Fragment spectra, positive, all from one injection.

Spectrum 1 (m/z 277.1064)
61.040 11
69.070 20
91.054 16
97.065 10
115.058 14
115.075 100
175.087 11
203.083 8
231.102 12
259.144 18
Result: Ion formula C15H17O5+; adduct and structure open. Confidence 0.99. tR 2.9 min.
Fragment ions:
69.070 C5H9+
91.054 C7H7+
97.065 C6H9O+
115.075 C6H11O2+
231.102 C14H15O3+

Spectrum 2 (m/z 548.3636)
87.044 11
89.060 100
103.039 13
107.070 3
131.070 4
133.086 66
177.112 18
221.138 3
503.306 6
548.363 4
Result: Ion C24H54NO12+, likely [M+NH4]+ of C24H50O12; structure open. Confidence 0.94. tR 2.9 min.
Fragment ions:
87.044 C4H7O2+
89.060 C4H9O2+
103.039 C4H7O3+
133.086 C6H13O3+
177.112 C8H17O4+
503.306 C22H47O12+
548.363 C24H54NO12+ (precursor)
Chance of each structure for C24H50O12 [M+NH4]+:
0.13 CCOCCOCCOCCOCCOCCOCCOCCOCCOCCOCCOCCO (in silico)
0.87 not listed

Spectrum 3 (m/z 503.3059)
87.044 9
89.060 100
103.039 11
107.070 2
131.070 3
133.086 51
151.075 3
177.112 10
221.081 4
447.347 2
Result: Putatively undecaethylene glycol (C22H46O12, [M+H]+): OCCOCCOCCOCCOCCOCCOCCOCCOCCOCCOCCO A positional isomer or stereoisomer could give the same spectrum. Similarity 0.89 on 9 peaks. tR 2.9 min.
Fragment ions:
87.044 C4H7O2+
89.060 C4H9O2+ (*CCOCCO)
107.070 C4H11O3+ (*OCCOCCO)
131.070 C6H11O3+
133.086 C6H13O3+ (*CCOCCOCCO)
177.112 C8H17O4+ (*CCOCCOCCOCCO)

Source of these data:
Organism: Homo sapiens
Acquired on: Q Exactive
Preparation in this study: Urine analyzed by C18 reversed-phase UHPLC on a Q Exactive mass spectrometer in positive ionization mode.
Material: urine
Method: C18 RP-UHPLC positive mode, Q Exactive
Clinical group: healthy
Project: SEED Grants - - Urine
Tags: GNPS, Urine, SEED Grants, Metabolomics
Repository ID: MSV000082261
